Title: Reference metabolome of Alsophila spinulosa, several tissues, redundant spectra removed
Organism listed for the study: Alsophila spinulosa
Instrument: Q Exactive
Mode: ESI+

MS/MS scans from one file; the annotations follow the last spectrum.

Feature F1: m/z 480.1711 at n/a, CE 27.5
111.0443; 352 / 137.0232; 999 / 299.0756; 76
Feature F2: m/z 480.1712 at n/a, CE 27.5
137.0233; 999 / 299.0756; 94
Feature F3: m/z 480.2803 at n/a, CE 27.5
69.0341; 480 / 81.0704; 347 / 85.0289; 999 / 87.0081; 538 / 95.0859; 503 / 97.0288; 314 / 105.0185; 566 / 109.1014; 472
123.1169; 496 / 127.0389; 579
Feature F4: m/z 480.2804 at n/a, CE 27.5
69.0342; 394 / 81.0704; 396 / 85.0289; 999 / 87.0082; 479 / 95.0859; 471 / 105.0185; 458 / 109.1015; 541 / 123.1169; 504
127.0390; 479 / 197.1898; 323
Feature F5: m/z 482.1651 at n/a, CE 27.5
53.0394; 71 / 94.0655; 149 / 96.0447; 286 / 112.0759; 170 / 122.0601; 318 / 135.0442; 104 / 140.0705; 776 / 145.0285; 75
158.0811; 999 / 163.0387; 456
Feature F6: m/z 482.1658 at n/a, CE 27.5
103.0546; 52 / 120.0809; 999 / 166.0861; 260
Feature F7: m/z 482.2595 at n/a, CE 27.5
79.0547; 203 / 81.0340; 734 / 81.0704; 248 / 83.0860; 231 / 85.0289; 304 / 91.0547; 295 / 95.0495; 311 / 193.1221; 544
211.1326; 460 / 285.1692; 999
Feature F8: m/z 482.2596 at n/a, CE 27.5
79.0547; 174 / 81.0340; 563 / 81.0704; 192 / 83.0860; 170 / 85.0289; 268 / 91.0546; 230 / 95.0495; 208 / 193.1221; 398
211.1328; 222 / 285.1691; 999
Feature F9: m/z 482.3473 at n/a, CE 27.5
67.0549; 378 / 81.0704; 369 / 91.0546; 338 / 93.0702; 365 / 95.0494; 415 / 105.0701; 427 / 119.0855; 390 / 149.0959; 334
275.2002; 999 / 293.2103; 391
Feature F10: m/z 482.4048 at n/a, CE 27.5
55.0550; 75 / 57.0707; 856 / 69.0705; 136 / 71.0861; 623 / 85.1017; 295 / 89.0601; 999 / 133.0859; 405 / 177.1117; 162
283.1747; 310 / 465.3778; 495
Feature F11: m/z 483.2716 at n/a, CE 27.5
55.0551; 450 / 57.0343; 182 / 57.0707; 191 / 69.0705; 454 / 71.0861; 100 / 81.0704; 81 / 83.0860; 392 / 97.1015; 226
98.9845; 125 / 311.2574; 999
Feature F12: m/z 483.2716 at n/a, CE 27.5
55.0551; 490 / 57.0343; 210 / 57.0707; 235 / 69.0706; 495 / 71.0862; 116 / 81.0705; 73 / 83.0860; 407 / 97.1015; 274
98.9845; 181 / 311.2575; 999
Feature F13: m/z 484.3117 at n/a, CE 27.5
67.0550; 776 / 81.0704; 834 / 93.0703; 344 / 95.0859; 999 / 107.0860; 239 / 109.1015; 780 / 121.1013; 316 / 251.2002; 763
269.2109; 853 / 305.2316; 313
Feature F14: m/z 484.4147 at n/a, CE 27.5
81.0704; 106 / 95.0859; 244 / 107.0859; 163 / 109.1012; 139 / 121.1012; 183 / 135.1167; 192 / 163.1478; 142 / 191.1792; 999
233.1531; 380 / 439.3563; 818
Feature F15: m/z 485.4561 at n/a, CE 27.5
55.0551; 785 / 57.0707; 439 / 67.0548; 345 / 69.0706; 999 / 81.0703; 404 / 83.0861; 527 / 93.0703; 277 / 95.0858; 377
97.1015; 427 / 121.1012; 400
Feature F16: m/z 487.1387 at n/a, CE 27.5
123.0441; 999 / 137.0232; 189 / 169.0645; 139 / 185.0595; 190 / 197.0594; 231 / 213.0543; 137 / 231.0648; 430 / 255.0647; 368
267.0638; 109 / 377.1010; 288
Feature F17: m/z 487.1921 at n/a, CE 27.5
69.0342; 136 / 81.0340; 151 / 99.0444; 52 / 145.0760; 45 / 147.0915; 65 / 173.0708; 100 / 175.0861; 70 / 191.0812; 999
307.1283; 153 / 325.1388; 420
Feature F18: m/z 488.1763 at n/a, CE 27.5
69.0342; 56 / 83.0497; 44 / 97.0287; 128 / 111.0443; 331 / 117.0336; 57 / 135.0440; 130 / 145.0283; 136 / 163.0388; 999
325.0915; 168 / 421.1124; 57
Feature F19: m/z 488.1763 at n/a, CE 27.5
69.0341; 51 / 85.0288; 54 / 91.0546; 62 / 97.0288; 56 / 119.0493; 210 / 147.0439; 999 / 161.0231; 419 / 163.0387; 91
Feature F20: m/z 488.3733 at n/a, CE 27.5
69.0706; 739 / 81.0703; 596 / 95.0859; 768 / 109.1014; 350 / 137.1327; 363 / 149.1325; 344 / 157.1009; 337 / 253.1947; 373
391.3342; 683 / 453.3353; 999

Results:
F1 (480.1711): C19H30NO13+; most likely C19H26O13 as [M+NH4]+. No structure assigned.
Fragment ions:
299.0756 = C13H15O8+ (C6H15NO5 lost)
137.0232 = C7H5O3+
111.0443 = C6H7O2+
F2 (480.1712): C19H30NO13+; most likely C19H26O13 as [M+NH4]+. No structure assigned.
Fragment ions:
299.0756 = C13H15O8+ (C6H15NO5 lost)
137.0233 = C7H5O3+
F3 (480.2803): C22H42NO10+; most likely C22H38O10 as [M+NH4]+. No structure assigned.
Fragment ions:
127.0389 = C6H7O3+
123.1169 = C9H15+
109.1014 = C8H13+
105.0185 = C3H5O4+
97.0288 = C5H5O2+
95.0859 = C7H11+
87.0081 = C3H3O3+
85.0289 = C4H5O2+
81.0704 = C6H9+
69.0341 = C4H5O+
F4 (480.2804): C22H42NO10+; most likely C22H38O10 as [M+NH4]+. No structure assigned.
Fragment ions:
197.1898 = C13H25O+
127.0390 = C6H7O3+
123.1169 = C9H15+
109.1015 = C8H13+
105.0185 = C3H5O4+
95.0859 = C7H11+
87.0082 = C3H3O3+
85.0289 = C4H5O2+
81.0704 = C6H9+
69.0342 = C4H5O+
F5 (482.1651): The ion is C22H28NO11+.
Fragment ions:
163.0387 = C9H7O3+
158.0811 = C7H12NO3+
145.0285 = C9H5O2+
140.0705 = C7H10NO2+
135.0442 = C8H7O2+
122.0601 = C7H8NO+
112.0759 = C6H10NO+
96.0447 = C5H6NO+
94.0655 = C6H8N+
53.0394 = C4H5+
F6 (482.1658): Formula only (level 4): ion C22H28NO11+; adduct uncertain.
Fragment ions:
166.0861 = C9H12NO2+
103.0546 = C8H7+
F7 (482.2595): C21H40NO11+; most likely C21H36O11 as [M+NH4]+. No structure assigned.
Fragment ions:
285.1692 = C15H25O5+ (C6H15NO6 lost)
211.1326 = C12H19O3+
193.1221 = C12H17O2+
95.0495 = C6H7O+
91.0547 = C7H7+
85.0289 = C4H5O2+
83.0860 = C6H11+
81.0704 = C6H9+
81.0340 = C5H5O+
79.0547 = C6H7+
F8 (482.2596): C21H40NO11+; most likely C21H36O11 as [M+NH4]+. No structure assigned.
Fragment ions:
285.1691 = C15H25O5+ (C6H15NO6 lost)
211.1328 = C12H19O3+
193.1221 = C12H17O2+
95.0495 = C6H7O+
91.0546 = C7H7+
85.0289 = C4H5O2+
83.0860 = C6H11+
81.0704 = C6H9+
81.0340 = C5H5O+
79.0547 = C6H7+
F9 (482.3473): The ion is C27H48NO6+.
Fragment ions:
275.2002 = C18H27O2+
149.0959 = C10H13O+
119.0855 = C9H11+
105.0701 = C8H9+
95.0494 = C6H7O+
93.0702 = C7H9+
91.0546 = C7H7+
81.0704 = C6H9+
67.0549 = C5H7+
F10 (482.4048): C25H56NO7+; most likely C25H52O7 as [M+NH4]+. No structure assigned. Likely class: Organooxygen compounds.
Fragment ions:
465.3778 = C25H53O7+ (NH3 lost)
283.1747 = C12H27O7+ (C13H29N lost)
85.1017 = C6H13+
71.0861 = C5H11+
69.0705 = C5H9+
57.0707 = C4H9+
55.0550 = C4H7+
Possible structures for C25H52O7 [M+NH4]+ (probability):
CCCCCCCCCCCCCOCCOCCOCCOCCOCCOCCO, p=0.30
CC(C)CCCCCCCCCCOCCOCCOCCOCCOCCOCCO, p=0.11
something else, p=0.59
F11 (483.2716): C22H44O9P+; most likely C22H43O9P as [M+H]+. No structure assigned. Likely class: Glycerophospholipids.
Fragment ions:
311.2574 = C19H35O3+ (C3H9O6P lost)
98.9845 = H4O4P+
97.1015 = C7H13+
83.0860 = C6H11+
81.0704 = C6H9+
71.0861 = C5H11+
69.0705 = C5H9+
57.0707 = C4H9+
57.0343 = C3H5O+
55.0551 = C4H7+
F12 (483.2716): C22H44O9P+; most likely C22H43O9P as [M+H]+. No structure assigned. Likely class: Glycerophospholipids.
Fragment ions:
311.2575 = C19H35O3+ (C3H9O6P lost)
98.9845 = H4O4P+
97.1015 = C7H13+
83.0860 = C6H11+
81.0705 = C6H9+
71.0862 = C5H11+
69.0706 = C5H9+
57.0707 = C4H9+
57.0343 = C3H5O+
55.0551 = C4H7+
F13 (484.3117): C22H46NO10+; most likely C22H42O10 as [M+NH4]+. No structure assigned. Likely class: Fatty Acyls.
Fragment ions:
305.2316 = C16H33O5+ (C6H13NO5 lost)
251.2002 = C16H27O2+
121.1013 = C9H13+
109.1015 = C8H13+
107.0860 = C8H11+
95.0859 = C7H11+
93.0703 = C7H9+
81.0704 = C6H9+
67.0550 = C5H7+
F14 (484.4147): Best ion formula, uncertain: C32H54NO2+.
Fragment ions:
439.3563 = C30H47O2+ (C2H7N lost)
233.1531 = C15H21O2+
191.1792 = C14H23+
163.1478 = C12H19+
135.1167 = C10H15+
121.1012 = C9H13+
109.1012 = C8H13+
107.0859 = C8H11+
95.0859 = C7H11+
81.0704 = C6H9+
F15 (485.4561): C30H61O4+; most likely C30H60O4 as [M+H]+. No structure assigned.
Fragment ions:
121.1012 = C9H13+
97.1015 = C7H13+
95.0858 = C7H11+
93.0703 = C7H9+
83.0861 = C6H11+
81.0703 = C6H9+
69.0706 = C5H9+
67.0548 = C5H7+
57.0707 = C4H9+
55.0551 = C4H7+
Possible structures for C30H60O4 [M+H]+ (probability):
2-[1,2,2-tris(2-hydroxyethyl)cyclodocosyl]ethanol, OCCC1(CCO)CCCCCCCCCCCCCCCCCCCCC1(CCO)CCO, p=0.26
[1,2,2-tris(hydroxymethyl)cyclohexacosyl]methanol, OCC1(CO)CCCCCCCCCCCCCCCCCCCCCCCCC1(CO)CO, p=0.05
cyclotriacontane-1,1,2,2-tetrol, OC1(O)CCCCCCCCCCCCCCCCCCCCCCCCCCCCC1(O)O, p=0.05
something else, p=0.64
F16 (487.1387): C28H23O8+; most likely C28H22O8 as [M+H]+. No structure assigned.
Fragment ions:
377.1010 = C22H17O6+ (C6H6O2 lost)
255.0647 = C15H11O4+
231.0648 = C13H11O4+
213.0543 = C13H9O3+
197.0594 = C13H9O2+
185.0595 = C12H9O2+
169.0645 = C12H9O+
137.0232 = C7H5O3+
123.0441 = C7H7O2+
Possible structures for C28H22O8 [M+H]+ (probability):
scirpusin B, Oc1cc(O)cc(C2c3c(C=Cc4ccc(O)c(O)c4)cc(O)cc3OC2c2ccc(O)c(O)c2)c1, p=0.11
something else, p=0.89
F17 (487.1921): The ion is C21H31N2O11+.
Fragment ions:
325.1388 = C15H21N2O6+ (C6H10O5 lost)
307.1283 = C15H19N2O5+ (C6H12O6 lost)
191.0812 = C10H11N2O2+
175.0861 = C10H11N2O+
173.0708 = C10H9N2O+
147.0915 = C9H11N2+
145.0760 = C9H9N2+
99.0444 = C5H7O2+
81.0340 = C5H5O+
69.0342 = C4H5O+
F18 (488.1763): C21H30NO12+; most likely C21H26O12 as [M+NH4]+. No structure assigned. Likely class: Cinnamic acids and derivatives.
Fragment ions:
421.1124 = C20H21O10+ (CH9NO2 lost)
325.0915 = C15H17O8+ (C6H13NO4 lost)
163.0388 = C9H7O3+
145.0283 = C9H5O2+
135.0440 = C8H7O2+
117.0336 = C8H5O+
111.0443 = C6H7O2+
97.0287 = C5H5O2+
83.0497 = C5H7O+
69.0342 = C4H5O+
Possible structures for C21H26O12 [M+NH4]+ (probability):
O=C(C=Cc1ccc(O)c(O)c1)OC1C(O)C=CC(OC2OC(CO)C(O)C(O)C2O)C1O, p=0.25
something else, p=0.75
F19 (488.1763): C21H30NO12+; most likely C21H26O12 as [M+NH4]+. No structure assigned.
Fragment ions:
163.0387 = C9H7O3+
161.0231 = C9H5O3+
147.0439 = C9H7O2+
119.0493 = C8H7O+
97.0288 = C5H5O2+
91.0546 = C7H7+
85.0288 = C4H5O2+
69.0341 = C4H5O+
F20 (488.3733): C30H50NO4+; most likely C30H46O4 as [M+NH4]+. No structure assigned.
Fragment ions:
453.3353 = C30H45O3+ (H2O + NH3 lost)
253.1947 = C19H25+
157.1009 = C12H13+
149.1325 = C11H17+
137.1327 = C10H17+
109.1014 = C8H13+
95.0859 = C7H11+
81.0703 = C6H9+
69.0706 = C5H9+
